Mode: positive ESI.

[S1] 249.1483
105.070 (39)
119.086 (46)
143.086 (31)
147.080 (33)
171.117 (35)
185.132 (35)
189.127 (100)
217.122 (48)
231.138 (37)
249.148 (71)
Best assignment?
The ion is C15H21O3+. Retention 9.3 min.
Peaks:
105.070 C8H9+ (C7H12O3 lost)
119.086 C9H11+ (C6H10O3 lost)
143.086 C11H11+ (C4H10O3 lost)
147.080 C10H11O+ (C5H10O2 lost)
171.117 C13H15+ (C2H6O3 lost)
185.132 C14H17+ (CH2O2 + H2O lost)
189.127 C13H17O+ (C2H4O2 lost)
217.122 C14H17O2+ (CH4O lost)
231.138 C15H19O2+ (H2O lost)
249.148 C15H21O3+ (precursor)

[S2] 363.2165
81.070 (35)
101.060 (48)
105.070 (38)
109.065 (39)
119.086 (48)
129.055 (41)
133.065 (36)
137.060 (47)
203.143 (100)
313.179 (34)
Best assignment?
C21H31O5+; most likely C21H30O5 as [M+H]+. No structure assigned. Retention 9.3 min.
Peaks:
81.070 C6H9+
101.060 C5H9O2+
105.070 C8H9+
109.065 C7H9O+
119.086 C9H11+
129.055 C6H9O3+
133.065 C9H9O+
137.060 C8H9O2+
203.143 C14H19O+ (C7H12O4 lost)

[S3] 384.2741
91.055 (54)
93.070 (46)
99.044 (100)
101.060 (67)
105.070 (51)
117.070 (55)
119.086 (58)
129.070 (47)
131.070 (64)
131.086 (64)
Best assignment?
The ion is C21H38NO5+. Retention 9.2 min.
Peaks:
91.055 C7H7+
93.070 C7H9+
99.044 C5H7O2+
101.060 C5H9O2+
105.070 C8H9+
117.070 C9H9+
119.086 C9H11+
129.070 C10H9+
131.070 C6H11O3+
131.086 C10H11+

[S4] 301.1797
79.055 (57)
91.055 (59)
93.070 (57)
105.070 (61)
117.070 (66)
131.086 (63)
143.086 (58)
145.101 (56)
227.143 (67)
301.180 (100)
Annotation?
The ion is C19H25O3+. Retention 9.4 min.
Peaks:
79.055 C6H7+
91.055 C7H7+
93.070 C7H9+
105.070 C8H9+ (C11H16O3 lost)
117.070 C9H9+ (C10H16O3 lost)
131.086 C10H11+ (C9H14O3 lost)
143.086 C11H11+ (C8H14O3 lost)
145.101 C11H13+ (C8H12O3 lost)
227.143 C16H19O+ (C3H6O2 lost)
301.180 C19H25O3+ (precursor)

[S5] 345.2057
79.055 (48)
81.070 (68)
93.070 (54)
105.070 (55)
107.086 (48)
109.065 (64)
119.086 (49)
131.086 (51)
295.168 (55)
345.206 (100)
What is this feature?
The ion is C21H29O4+. Retention 9.3 min.
Peaks:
79.055 C6H7+
81.070 C6H9+
93.070 C7H9+
105.070 C8H9+
107.086 C8H11+
109.065 C7H9O+
119.086 C9H11+
131.086 C10H11+
345.206 C21H29O4+ (precursor)

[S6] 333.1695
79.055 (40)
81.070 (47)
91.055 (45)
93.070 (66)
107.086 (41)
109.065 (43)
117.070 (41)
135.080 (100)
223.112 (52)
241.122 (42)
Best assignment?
The ion is C19H25O5+. Retention 9.3 min.
Peaks:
79.055 C6H7+
81.070 C6H9+
91.055 C7H7+
93.070 C7H9+
107.086 C8H11+
109.065 C7H9O+
117.070 C9H9+
135.080 C9H11O+ (C10H14O4 lost)
223.112 C16H15O+ (C3H10O4 lost)
241.122 C16H17O2+ (C3H8O3 lost)

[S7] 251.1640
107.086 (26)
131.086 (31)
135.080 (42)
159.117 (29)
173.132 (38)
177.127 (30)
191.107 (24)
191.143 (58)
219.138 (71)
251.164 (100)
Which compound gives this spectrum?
C15H23O3+; most likely C15H22O3 as [M+H]+. No structure assigned. Retention 9.3 min.
Peaks:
107.086 C8H11+ (C7H12O3 lost)
131.086 C10H11+ (C5H12O3 lost)
135.080 C9H11O+ (C6H12O2 lost)
159.117 C12H15+ (C3H8O3 lost)
173.132 C13H17+ (C2H6O3 lost)
177.127 C12H17O+ (C3H6O2 lost)
191.107 C12H15O2+ (C3H8O lost)
191.143 C13H19O+ (C2H4O2 lost)
219.138 C14H19O2+ (CH4O lost)
251.164 C15H23O3+ (precursor)

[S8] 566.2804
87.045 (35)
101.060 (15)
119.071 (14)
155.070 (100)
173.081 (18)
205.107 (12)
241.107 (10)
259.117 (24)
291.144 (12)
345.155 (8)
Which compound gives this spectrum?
C25H44NO13+; most likely C25H40O13 as [M+NH4]+. No structure assigned. Retention 9.3 min.
Peaks:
87.045 C4H7O2+
101.060 C5H9O2+
119.071 C5H11O3+
155.070 C8H11O3+
173.081 C8H13O4+
205.107 C9H17O5+
241.107 C12H17O5+
259.117 C12H19O6+
291.144 C13H23O7+
345.155 C16H25O8+
Structure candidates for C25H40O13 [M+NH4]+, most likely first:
COC(=O)CC(C)OC(=O)CC(C)OC(=O)CC(C)OC(=O)CC(C)OC(=O)CC(C)OC(=O)CC(C)O (in silico) (0.16)
none of these (0.84)

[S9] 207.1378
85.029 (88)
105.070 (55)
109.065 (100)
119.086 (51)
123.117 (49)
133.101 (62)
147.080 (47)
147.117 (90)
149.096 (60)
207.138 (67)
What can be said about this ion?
The ion is C13H19O2+. Retention 9.3 min.
Peaks:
85.029 C4H5O2+ (C9H14 lost)
105.070 C8H9+ (C5H10O2 lost)
109.065 C7H9O+ (C6H10O lost)
119.086 C9H11+ (C4H8O2 lost)
123.117 C9H15+ (C4H4O2 lost)
133.101 C10H13+ (C3H6O2 lost)
147.080 C10H11O+ (C3H8O lost)
147.117 C11H15+ (C2H4O2 lost)
149.096 C10H13O+ (C3H6O lost)
207.138 C13H19O2+ (precursor)

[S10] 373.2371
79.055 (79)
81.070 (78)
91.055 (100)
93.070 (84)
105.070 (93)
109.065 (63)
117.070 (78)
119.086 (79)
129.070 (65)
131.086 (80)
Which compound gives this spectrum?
Level 3: C23H32O4 | [M+H]+ | Prorenoate or isomer | CC12CCC(=O)C=C1C1CC1C1C2CCC2(C)C1CCC2(O)CCC(=O)O. Compound class: Lipids and lipid-like molecules > Steroids and steroid derivatives. Retention 9.2 min.
Peaks:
79.055 C6H7+
81.070 C6H9+
91.055 C7H7+
93.070 C7H9+
105.070 C8H9+
109.065 C7H9O+
117.070 C9H9+
119.086 C9H11+
129.070 C10H9+
131.086 C10H11+

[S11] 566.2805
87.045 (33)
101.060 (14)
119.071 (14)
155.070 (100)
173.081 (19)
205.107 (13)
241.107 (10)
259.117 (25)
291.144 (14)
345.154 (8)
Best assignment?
C25H44NO13+; most likely C25H40O13 as [M+NH4]+. No structure assigned. Likely class: Carboxylic acids and derivatives. Retention 9.2 min.
Peaks:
87.045 C4H7O2+
101.060 C5H9O2+
119.071 C5H11O3+
155.070 C8H11O3+
173.081 C8H13O4+
205.107 C9H17O5+
241.107 C12H17O5+
259.117 C12H19O6+
291.144 C13H23O7+
345.154 C16H25O8+
Structure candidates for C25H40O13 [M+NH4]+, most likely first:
COC(=O)CC(C)OC(=O)CC(C)OC(=O)CC(C)OC(=O)CC(C)OC(=O)CC(C)OC(=O)CC(C)O (in silico) (0.16)
none of these (0.84)

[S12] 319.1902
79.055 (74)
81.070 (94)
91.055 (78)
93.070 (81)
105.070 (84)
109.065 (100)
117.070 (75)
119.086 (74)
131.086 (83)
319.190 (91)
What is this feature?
The ion is C19H27O4+. Retention 9.4 min.
Peaks:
79.055 C6H7+
81.070 C6H9+
91.055 C7H7+
93.070 C7H9+
105.070 C8H9+
109.065 C7H9O+
117.070 C9H9+
119.086 C9H11+
131.086 C10H11+ (C9H16O4 lost)
319.190 C19H27O4+ (precursor)

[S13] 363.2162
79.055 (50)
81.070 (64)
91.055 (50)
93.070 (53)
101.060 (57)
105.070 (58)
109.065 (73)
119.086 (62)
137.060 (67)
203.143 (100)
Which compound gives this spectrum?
C21H31O5+; most likely C21H30O5 as [M+H]+. No structure assigned. Retention 9.2 min.
Peaks:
79.055 C6H7+
81.070 C6H9+
91.055 C7H7+
93.070 C7H9+
101.060 C5H9O2+
105.070 C8H9+
109.065 C7H9O+
119.086 C9H11+
137.060 C8H9O2+
203.143 C14H19O+ (C7H12O4 lost)

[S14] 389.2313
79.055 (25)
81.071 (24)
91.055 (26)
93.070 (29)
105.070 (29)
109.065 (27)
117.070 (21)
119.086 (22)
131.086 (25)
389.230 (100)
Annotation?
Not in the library, but it fragments like Canrenoic acid (CC12CCC(=O)C=C1C=CC1C2CCC2(C)C1CCC2(O)CCC(=O)O) offset by +30.0106 = +CH2O. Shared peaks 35, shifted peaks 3. So [M+H]+ of C23H32O5. The scaffold is a hypothesis. Retention 9.3 min.
Peaks:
79.055 C6H7+
81.071 C6H9+
91.055 C7H7+
93.070 C7H9+
105.070 C8H9+
109.065 C7H9O+
117.070 C9H9+
119.086 C9H11+
131.086 C10H11+
389.230 C23H33O5+ (precursor)

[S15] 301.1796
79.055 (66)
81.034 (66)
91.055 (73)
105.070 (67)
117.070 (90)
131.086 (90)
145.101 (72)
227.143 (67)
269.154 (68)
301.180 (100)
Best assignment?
The ion is C19H25O3+. Retention 9.3 min.
Peaks:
79.055 C6H7+
81.034 C5H5O+
91.055 C7H7+
105.070 C8H9+ (C11H16O3 lost)
117.070 C9H9+ (C10H16O3 lost)
131.086 C10H11+ (C9H14O3 lost)
145.101 C11H13+ (C8H12O3 lost)
227.143 C16H19O+ (C3H6O2 lost)
269.154 C18H21O2+ (CH4O lost)
301.180 C19H25O3+ (precursor)

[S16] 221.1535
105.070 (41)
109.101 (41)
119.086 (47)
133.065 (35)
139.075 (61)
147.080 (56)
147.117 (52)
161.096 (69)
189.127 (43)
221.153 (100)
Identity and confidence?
The ion is C14H21O2+. Retention 9.2 min.
Peaks:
105.070 C8H9+ (C6H12O2 lost)
109.101 C8H13+ (C6H8O2 lost)
119.086 C9H11+ (C5H10O2 lost)
133.065 C9H9O+ (C5H12O lost)
139.075 C8H11O2+ (C6H10 lost)
147.080 C10H11O+ (C4H10O lost)
147.117 C11H15+ (C3H6O2 lost)
161.096 C11H13O+ (C3H8O lost)
189.127 C13H17O+ (CH4O lost)
221.153 C14H21O2+ (precursor)

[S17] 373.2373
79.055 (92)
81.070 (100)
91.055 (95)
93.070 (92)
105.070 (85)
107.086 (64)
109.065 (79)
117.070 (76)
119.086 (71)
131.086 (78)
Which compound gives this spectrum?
Level 3: C23H32O4 | [M+H]+ | Prorenoate or isomer | CC12CCC(=O)C=C1C1CC1C1C2CCC2(C)C1CCC2(O)CCC(=O)O. Retention 9.3 min.
Peaks:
79.055 C6H7+
81.070 C6H9+
91.055 C7H7+
93.070 C7H9+
105.070 C8H9+
107.086 C8H11+
109.065 C7H9O+
117.070 C9H9+
119.086 C9H11+
131.086 C10H11+

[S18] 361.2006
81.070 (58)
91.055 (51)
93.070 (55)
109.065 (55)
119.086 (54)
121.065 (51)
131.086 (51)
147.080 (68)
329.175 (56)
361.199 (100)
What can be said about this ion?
The ion is C21H29O5+. Retention 9.3 min.
Peaks:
81.070 C6H9+
91.055 C7H7+
93.070 C7H9+
109.065 C7H9O+
119.086 C9H11+
121.065 C8H9O+
131.086 C10H11+
147.080 C10H11O+
329.175 C20H25O4+ (CH4O lost)
361.199 C21H29O5+ (precursor)

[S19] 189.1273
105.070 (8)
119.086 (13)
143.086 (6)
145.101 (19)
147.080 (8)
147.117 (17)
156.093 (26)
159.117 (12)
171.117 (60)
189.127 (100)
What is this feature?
The ion is C13H17O+. Retention 9.3 min.
Peaks:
105.070 C8H9+ (C5H8O lost)
119.086 C9H11+ (C4H6O lost)
143.086 C11H11+ (C2H6O lost)
145.101 C11H13+ (C2H4O lost)
147.080 C10H11O+ (C3H6 lost)
147.117 C11H15+ (C2H2O lost)
156.093 C12H12+•
159.117 C12H15+ (CH2O lost)
171.117 C13H15+ (H2O lost)
189.127 C13H17O+ (precursor)

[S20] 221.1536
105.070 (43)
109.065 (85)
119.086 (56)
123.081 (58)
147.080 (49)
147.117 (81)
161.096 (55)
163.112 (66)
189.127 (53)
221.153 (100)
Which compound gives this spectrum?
The ion is C14H21O2+. Retention 9.3 min.
Peaks:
105.070 C8H9+ (C6H12O2 lost)
109.065 C7H9O+ (C7H12O lost)
119.086 C9H11+ (C5H10O2 lost)
123.081 C8H11O+ (C6H10O lost)
147.080 C10H11O+ (C4H10O lost)
147.117 C11H15+ (C3H6O2 lost)
161.096 C11H13O+ (C3H8O lost)
163.112 C11H15O+ (C3H6O lost)
189.127 C13H17O+ (CH4O lost)
221.153 C14H21O2+ (precursor)

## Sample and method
Source given for the study: environmental samples
MS platform: Q Exactive
Material: seawater dissolved organic matter
Extract: PPL solid-phase extraction
Data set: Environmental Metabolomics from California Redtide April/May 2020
